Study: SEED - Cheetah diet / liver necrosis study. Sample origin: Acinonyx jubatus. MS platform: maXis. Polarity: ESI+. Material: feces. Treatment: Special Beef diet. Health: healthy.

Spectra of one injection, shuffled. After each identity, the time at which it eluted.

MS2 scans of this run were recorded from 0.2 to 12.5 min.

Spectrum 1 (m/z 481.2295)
strong (>30%): 86.0975 [C5H12N+] 120.0825 166.0871 [C9H12NO2+] 201.1243 [C9H17N2O3+] 253.1170
medium (5-30%): 70.0657 [C4H8N+] 110.0720 [C5H8N3+] 116.0705 [C5H10NO2+] 126.0659 [C5H8N3O+] 130.0881 133.0635 136.0766 [C8H10NO+] 147.1143 [C6H15N2O2+] 155.1175 [C8H15N2O+] 160.0419 167.0902 187.1044 193.1228 [C12H17O2+] 202.1262 207.1153 208.1148 229.1186 [C10H17N2O4+] 243.0414 [C12H7N2O4+] 254.1220 255.1111 316.1602 463.2150 479.2453
Interpretation: Ion C22H33N4O8+, likely [M+H]+ of C22H32N4O8; structure open. Likely class: Polypeptides. tR 3.5 min.
Ranked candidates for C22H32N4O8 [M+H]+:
0.08 CC(C)CC(NC(=O)C(N)CC(=O)O)C(=O)NC(CO)C(=O)NC(Cc1ccccc1)C(=O)O (in silico)
0.06 CCC(C)C(NC(=O)C(N)CC(=O)O)C(=O)NC(CO)C(=O)NC(Cc1ccccc1)C(=O)O (in silico)
0.86 something else

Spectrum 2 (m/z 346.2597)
strong (>30%): 85.0294 [C4H5O2+] 144.1027 [C7H14NO2+] 145.0499 [C6H9O4+] 346.2594 [C18H36NO5+ precursor]
medium (5-30%): 83.0855 [C6H11+] 86.0329 143.1432 [C9H19O+] 162.1135 [C7H16NO3+ (C11H20O2 lost)] 204.1241 [C9H18NO4+ (C9H18O lost)] 255.1139
weak (<5%): 69.0709 [C5H9+] 107.0886 144.1458 145.1068 146.0567 148.0038 210.0933 216.1230 227.1201 283.1076
Interpretation: [M+H]+ of CAR 11:0;O, C18H35NO5 (rule-based lipid annotation). tR 4.5 min.

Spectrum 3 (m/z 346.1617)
strong (>30%): 72.0817 [C4H10N+] 114.0920 [C6H12NO+] 124.0401 [C6H6NO2+] 142.0870 [C7H12NO2+] 145.0614 [C5H9N2O3+] 170.0451 [C7H8NO4+ (C7H16N2O3 lost)]
medium (5-30%): 88.0402 [C3H6NO2+] 90.0560 [C3H8NO2+] 99.0542 115.0955 116.0703 [C5H10NO2+] 141.0664 [C6H9N2O2+] 159.0769 [C6H11N2O3+ (C8H13NO4 lost)] 187.0725 [C7H11N2O4+ (C7H13NO3 lost)] 205.0828 [C7H13N2O5+ (C7H11NO2 lost)] 206.0860
weak (<5%): 84.0441 [C4H6NO+] 86.0961 96.0450 120.0815 [C8H10N+] 125.0422 129.1045 146.0651 152.0332 185.1020 187.1081 188.0706 224.1131
Interpretation: Ion C14H24N3O7+, likely [M+H]+ of C14H23N3O7; structure open. Likely class: Polypeptides. tR 2.4 min.
Ranked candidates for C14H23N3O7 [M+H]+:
0.22 CC(=O)NC(C(=O)NC(CC(=O)O)C(=O)NC(C)C(=O)O)C(C)C (in silico)
0.03 CC(=O)NC(C(=O)NC(C)C(=O)NC(CC(=O)O)C(=O)O)C(C)C
0.75 something else

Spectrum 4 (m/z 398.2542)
strong (>30%): 117.0709 [C9H9+] 159.1184 [C12H15+] 232.1177 [C10H18NO5+ (C11H18O lost)] 398.2543 [C21H36NO6+ precursor]
medium (5-30%): 85.0298 91.0555 [C7H7+] 107.0872 119.0862 [C9H11+] 131.0849 133.1019 [C10H13+] 135.1185 137.0977 144.1032 [C7H14NO2+] 145.1026 [C11H13+] 149.1344 161.0983 161.1335 [C12H17+] 177.1280 [C12H17O+] 195.1385 [C12H19O2+] 219.1368 233.1234 237.1493 [C14H21O3+ (C7H15NO3 lost)]
weak (<5%): 81.0729 118.0750 149.0955 157.0467 201.1290 [C14H17O+ (C7H19NO5 lost)] 239.0890
Interpretation: CAR 14:3;O2, C21H35NO6, [M+H]+; acylcarnitine by its class-specific fragments. The places of the oxygens and of any double bond are not determined. tR 4.0 min.

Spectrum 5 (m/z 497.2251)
strong (>30%): 136.0764 [C8H10NO+] 155.0823 [C7H11N2O2+] 201.1251 [C9H17N2O3+] 279.0962
medium (5-30%): 70.0667 86.0974 [C5H12N+] 137.0820 219.1362 225.1232 [C11H17N2O3+] 226.1546 [C11H20N3O2+] 233.0926 [C12H13N2O3+] 251.1065 254.1500 [C12H20N3O3+] 262.0699 280.1007 281.1043 [C14H17O6+] 316.1521 [C13H22N3O6+ (C9H11NO3 lost)] 369.2096 497.2284 [C22H33N4O9+ precursor]
weak (<5%): 84.0458 97.0289 126.0553 [C6H8NO2+] 138.0554 157.1027 [C12H13+] 187.1117 213.1585 274.1879 415.1989
Interpretation: Ion C22H33N4O9+, likely [M+H]+ of C22H32N4O9; structure open. Likely class: Polypeptides. tR 2.5 min.

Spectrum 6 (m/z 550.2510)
strong (>30%): 136.0763 [C8H10NO+] 223.1085 [C11H15N2O3+]
medium (5-30%): 137.0792 197.1297 [C10H17N2O2+] 205.0979 [C11H13N2O2+] 225.1239 [C11H17N2O3+] 239.1024 251.1041 [C12H15N2O4+] 255.0660 [C15H11O4+] 312.1565 [C14H22N3O5+] 429.2139
weak (<5%): 86.0965 91.0557 116.0714 119.0491 177.1030 188.0711 224.1112 256.0695 284.1606 294.1442 326.1363
Interpretation: Ion C25H36N5O9+, likely [M+H]+ of C25H35N5O9; structure open. Likely class: Polypeptides. tR 3.2 min.
Ranked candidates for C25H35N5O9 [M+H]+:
0.12 CC(C)CC(NC(=O)C1CCC(=O)N1)C(=O)NC(CO)C(=O)NC(Cc1ccc(O)cc1)C(=O)NCC(=O)O (in silico)
0.04 CCC(C)C(NC(=O)C1CCC(=O)N1)C(=O)NC(CO)C(=O)NC(Cc1ccc(O)cc1)C(=O)NCC(=O)O (in silico)
0.84 something else

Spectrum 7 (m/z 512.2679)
strong (>30%): 209.1333 [C16H17+] 333.2220 [C24H29O+ (C2H13NO6S lost)]
medium (5-30%): 126.0227 [C2H8NO3S+] 199.1488 [C15H19+] 208.0646 [C7H14NO4S+] 210.1369 227.1442 [C16H19O+] 293.1911 315.2115 334.2259 351.2325 [C24H31O2+ (C2H11NO5S lost)] 352.2354 458.2360 476.2462 [C26H38NO5S+ (2 H2O lost)] 477.2496
weak (<5%): 119.0867 [C9H11+] 157.1023 [C12H13+] 173.0966 [C12H13O+] 183.1183 [C14H15+] 185.1341 [C14H17+] 197.1331 [C15H17+] 211.1469 215.1434 [C15H19O+] 223.1479 [C17H19+] 228.1482 241.1595 [C17H21O+] 275.1806 369.2431
Interpretation: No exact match. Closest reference: Taurocholic acid, CC(CCC(=O)NCCS(=O)(=O)O)C1CCC2C3C(O)CC4CC(O)CCC4(C)C3CC(O)C12C ([M+H-H2O]+ 498.2884), shifted by +13.9793 (+O -H2). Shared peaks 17, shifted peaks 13. That gives C26H42NO7S+. The formula is firmer than the structure. tR 4.0 min.

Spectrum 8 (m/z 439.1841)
strong (>30%): 120.0814 [C8H10N+]
medium (5-30%): 98.0621 102.0548 [C4H8NO2+] 121.0845 126.0562 [C6H8NO2+] 136.0759 [C8H10NO+] 144.0709 171.0755 181.0644 189.0892 195.0782 [C9H11N2O3+] 199.0708 207.1147 [C11H15N2O2+] 208.1158 223.0718 [C10H11N2O4+] 223.1071 300.1367 437.2005
weak (<5%): 162.1108 217.0930 [C7H13N4O4+]
Interpretation: Ion C19H27N4O8+, likely [M+H]+ of C19H26N4O8; structure open. Likely class: Polypeptides. tR 2.1 min.
Ranked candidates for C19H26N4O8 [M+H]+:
0.22 NC(CCC(=O)O)C(=O)NC(CO)C(=O)NC(Cc1ccccc1)C(=O)NCC(=O)O (in silico)
0.78 something else

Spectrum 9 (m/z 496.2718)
strong (>30%): 126.0222 [C2H8NO3S+] 335.2368 [C24H31O+ (C2H11NO5S lost)] 353.2475 [C24H33O2+ (C2H9NO4S lost)] 354.2506 460.2509 [C26H38NO4S+ (2 H2O lost)] 478.2621 [C26H40NO5S+ (H2O lost)]
medium (5-30%): 137.0968 [C9H13O+] 157.1009 [C12H13+] 159.1171 [C12H15+] 161.1326 [C12H17+] 163.1119 [C11H15O+] 171.1192 175.1124 [C12H15O+] 177.1273 [C12H17O+] 208.0646 [C7H14NO4S+] 209.1341 [C16H17+] 211.1500 [C16H19+] 215.1430 [C15H19O+] 217.1603 [C15H21O+] 227.1436 [C16H19O+] 229.1597 [C16H21O+] 235.1494 [C18H19+] 257.1925 317.2274 [C24H29+ (C2H13NO6S lost)] 336.2412 371.2590 [C24H35O3+ (C2H7NO3S lost)] 461.2552 479.2684
Interpretation: Composition C26H42NO6S+; not identified further. Likely class: Steroids and steroid derivatives. tR 4.4 min.

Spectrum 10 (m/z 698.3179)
strong (>30%): 411.2510 [C24H36NaO4+] 536.2659 [C26H43NNaO7S+ (C6H10O5 lost)] 573.3032 [C30H46NaO9+ (C2H7NO3S lost)] 698.3176 [C32H53NNaO12S+ precursor]
medium (5-30%): 148.0045 [C2H7NNaO3S+] 335.2368 393.2419 [C24H34NaO3+] 412.2565 460.2525 478.2628 480.2626 500.2433 518.2526 519.2599 537.2692 538.2679 574.3076
weak (<5%): 336.2427 375.2290 394.2415 461.2585 462.2526 479.2609 496.2708 520.2539 555.2930 575.3122 680.3068 [C32H51NNaO11S+ (H2O lost)]
Interpretation: Ion C32H53NNaO12S+, likely [M+Na]+ of C32H53NO12S; structure open. Likely class: Steroids and steroid derivatives. tR 4.3 min.

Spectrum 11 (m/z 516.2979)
strong (>30%): 126.0221 [C2H8NO3S+] 159.1181 [C12H15+] 199.1470 319.2438 [C24H31+ (C2H15NO7S lost)] 337.2539 [C24H33O+ (C2H13NO6S lost)] 462.2666 463.2666
medium (5-30%): 133.1010 [C10H13+] 145.1018 [C11H13+] 147.1168 [C11H15+] 148.0051 161.1337 [C12H17+] 171.1201 [C10H19S+] 173.1320 185.1326 [C14H17+] 208.0652 [C7H14NO4S+] 209.1326 [C16H17+] 211.1480 [C16H19+] 213.1636 [C16H21+] 225.1629 227.1417 227.1796 [C17H23+] 229.1581 241.1579 335.2351 338.2545 354.1744 368.1932
Interpretation: Tentative: Taurocholic acid (C26H45NO7S, [M+H]+), CC(CCC(=O)NCCS(=O)(=O)O)C1CCC2C3C(O)CC4CC(O)CCC4(C)C3CC(O)C12C, or a close isomer. Ambiguous: taurohyocholic acid (CC(CCC(=O)NCCS(=O)(=O)O)C1CCC2C3C(O)C(O)C4CC(O)CCC4(C)C3CCC12C) fits too. Class: Lipids and lipid-like molecules / Steroids and steroid derivatives. tR 4.1 min.

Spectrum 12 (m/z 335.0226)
strong (>30%): 255.0660 [C15H11O4+ (SO3 lost)]
medium (5-30%): 137.0239 [C7H5O3+ (C8H6O4S lost)] 199.0763 [C13H11O2+ (C2O5S lost)] 227.0694 256.0696
weak (<5%): 181.0661 [C13H9O+ (C2H2O6S lost)] 257.0714
Interpretation: Ion C15H11O7S+, likely [M+H]+ of C15H10O7S; structure open. Likely class: Isoflavonoids. tR 3.6 min.
Ranked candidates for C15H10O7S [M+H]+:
0.19 [3-(4-hydroxyphenyl)-4-oxochromen-7-yl] hydrogen sulfate, O=c1c(-c2ccc(O)cc2)coc2cc(OS(=O)(=O)O)ccc12
0.12 Daidzein 4'-sulfate, O=c1c(-c2ccc(OS(=O)(=O)O)cc2)coc2cc(O)ccc12
0.69 something else

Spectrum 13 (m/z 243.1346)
strong (>30%): 84.0455 [C4H6NO+ (C7H13NO3 lost)] 86.0967 [C5H12N+ (C6H7NO4 lost)]
medium (5-30%): 82.0647 [C5H8N+ (C6H11NO4 lost)] 85.0485 130.0864 [C6H12NO2+ (C5H7NO2 lost)] 132.1021 [C6H14NO2+ (C5H5NO2 lost)] 141.9585 152.1087 197.1288 [C10H17N2O2+ (CH2O2 lost)]
weak (<5%): 87.1030
Interpretation: Composition C11H19N2O4+; not identified further. Likely class: Carboxylic acids and derivatives. tR 2.9 min.

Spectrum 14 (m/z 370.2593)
strong (>30%): 85.0297 [C4H5O2+] 95.0860 [C7H11+] 131.0279 144.1020 [C7H14NO2+] 149.1340 [C11H17+] 157.0069 370.2584 [C20H36NO5+ precursor]
medium (5-30%): 81.0713 93.0690 97.0666 107.0871 109.1035 119.0853 [C9H11+] 121.1020 [C9H13+] 131.0870 133.1030 135.1184 137.0969 [C9H13O+] 145.1054 153.1298 158.0072 163.1474 167.1431 [C11H19O+] 173.1320 191.1429 [C13H19O+ (C7H17NO4 lost)] 192.1470 203.1420 209.1527
Interpretation: CAR 13:2;O, C20H35NO5, [M+H]+; acylcarnitine by its class-specific fragments. tR 4.3 min.

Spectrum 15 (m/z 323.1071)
strong (>30%): 107.0501 [C7H7O+] 189.0701 [C7H13N2O2S+ (C8H6O2 lost)]
medium (5-30%): 114.0382 [C5H8NS+] 128.0543 [C6H10NS+ (C9H9NO4 lost)] 133.0278 136.0753 [C8H10NO+ (C7H9NO3S lost)] 160.0424 [C6H10NO2S+ (C9H9NO2 lost)] 163.0879 [C9H11N2O+ (C6H8O3S lost)] 166.0612 174.0605 190.0680 211.0541 [C9H11N2O2S+ (C6H8O2 lost)] 219.0816 [C8H15N2O3S+ (C7H4O lost)] 323.1083 [C15H19N2O4S+ precursor]
weak (<5%): 112.0224 [C5H6NS+] 206.0272 [C10H8NO2S+ (C5H11NO2 lost)]
Interpretation: Ion C15H19N2O4S+, likely [M+H]+ of C15H18N2O4S; structure open. tR 1.5 min.

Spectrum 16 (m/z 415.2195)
strong (>30%): 143.0819 [C6H11N2O2+] 171.0769 [C7H11N2O3+]
medium (5-30%): 86.0599 [C4H8NO+] 86.0978 132.0656 [C5H10NO3+] 172.0795 245.1504 [C11H21N2O4+ (C7H10N2O3 lost)] 256.1654 [C12H22N3O3+ (C6H9NO4 lost)] 284.1611 [C13H22N3O4+ (C5H9NO3 lost)]
weak (<5%): 143.1186 144.0853 285.1644
Interpretation: Ion C18H31N4O7+, likely [M+H]+ of C18H30N4O7; structure open. Likely class: Carboxylic acids and derivatives. tR 2.3 min.
Ranked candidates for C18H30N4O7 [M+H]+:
0.07 CC(C)CC(NC(=O)CNC(=O)C1CC(O)CN1)C(=O)N1CC(O)CC1C(=O)O (in silico)
0.03 CC(=O)NC(C)C(=O)NCC(=O)NC(CC(C)C)C(=O)N1CC(O)CC1C(=O)O (in silico)
0.90 something else

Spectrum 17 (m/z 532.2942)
strong (>30%): 126.0219 [C2H8NO3S+] 227.1449 [C16H19O+] 317.2274 [C24H29+] 335.2373 [C24H31O+ (C2H15NO7S lost)] 336.2417 460.2519 [C26H38NO4S+ (H8O4 lost)]
medium (5-30%): 145.1027 157.1032 159.1167 [C12H15+] 183.1172 [C14H15+] 185.1336 [C14H17+] 199.1487 [C15H19+] 208.0647 [C7H14NO4S+] 209.1326 [C16H17+] 211.1495 [C16H19+] 225.1651 [C17H21+] 228.1459 235.1498 [C18H19+] 253.1587 [C18H21O+] 255.1729 261.1624 307.2405 318.2321 352.1581 353.2479 [C24H33O2+ (C2H13NO6S lost)] 461.2538 462.2538 478.2636 [C26H40NO5S+ (3 H2O lost)]
Interpretation: Ion C26H46NO8S+, likely [M+H]+ of C26H45NO8S; structure open. Likely class: Steroids and steroid derivatives. tR 3.8 min.
Ranked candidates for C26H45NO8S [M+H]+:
0.04 CC(CCC(=O)NCCS(=O)(=O)O)C1CCC2(O)C3C(O)CC4CC(O)CC(O)C4(C)C3CCC12C
0.03 CC(CCC(=O)NCCS(=O)(=O)O)C1CCC2C3C(O)C(O)C4CC(O)CCC4(C)C3CC(O)C12C (in silico)
0.03 CC(CCC(=O)NCCS(=O)(=O)O)C1CCC2C3C(O)CC4CC(O)CC(O)C4(C)C3CC(O)C12C (in silico)
0.90 something else

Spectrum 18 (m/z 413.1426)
strong (>30%): 136.0626 [C5H6N5+ protonated adenine] 162.0422 [C6H4N5O+] 281.1000 [C10H13N6O4+ (C5H8O4 lost)]
medium (5-30%): 137.0650 163.0431
weak (<5%): 110.0716 116.0726 119.0375 120.0650 [C4H10NO3+] 282.1015
Interpretation: N6-Threonylcarbamoyladenosine, C15H20N6O8, [M+H]+, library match (level 2). SMILES CC(O)C(NC(=O)Nc1ncnc2c1ncn2C1OC(CO)C(O)C1O)C(=O)O. (Nucleosides, nucleotides, and analogues > Purine nucleosides). tR 2.7 min.

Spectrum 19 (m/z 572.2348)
strong (>30%): 572.2325 [C25H35N5NaO9+ precursor]
medium (5-30%): 70.0654 [C4H8N+] 72.0824 116.0712 [C5H10NO2+] 128.0358 [C6H5N2Na+•] 136.0766 [C8H10NO+] 155.0835 173.0919 [C7H13N2O3+] 177.0534 [C8H10NaO3+] 183.1107 [C7H16N2NaO2+] 183.1501 [C10H19N2O+] 189.0875 [C7H13N2O4+] 200.1410 213.1226 228.1350 [C10H18N3O3+] 255.0651 352.1456 469.2074 515.2181 [C25H31N4O8+ (H4NNaO lost)] 554.2178
weak (<5%): 86.0606 [C4H8NO+] 198.0883 [C8H12N3O3+] 212.1032 [C9H14N3O3+] 227.1043 254.1494 [C10H21N3NaO3+] 277.0528 339.1667 497.2105 [C19H32N5NaO9+•]
Interpretation: Ion C25H35N5NaO9+, likely [M+Na]+ of C25H35N5O9; structure open. Likely class: Polypeptides. Another ion of the same compound would help confirm this. tR 3.2 min.

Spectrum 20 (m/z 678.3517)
strong (>30%): 337.2521 [C24H33O+] 462.2673
medium (5-30%): 126.0225 [C2H8NO3S+] 208.0638 [C7H14NO4S+] 227.1445 [C16H19O+] 319.2433 [C24H31+] 338.2567 463.2708 464.2668 480.2781
weak (<5%): 209.1343 213.1641 227.1803 241.1953 320.2475 335.2390 352.1651 460.2500 478.2725 481.2760
Interpretation: Ion C32H56NO12S+, likely [M+H]+ of C32H55NO12S; structure open. Likely class: Steroids and steroid derivatives. tR 4.4 min.
Ranked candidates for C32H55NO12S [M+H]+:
0.43 CC(CCC(=O)NCCS(=O)(=O)O)C1CCC2C3C(O)CC4CC(OC5OC(CO)C(O)C(O)C5O)CCC4(C)C3CC(O)C12C
0.57 something else
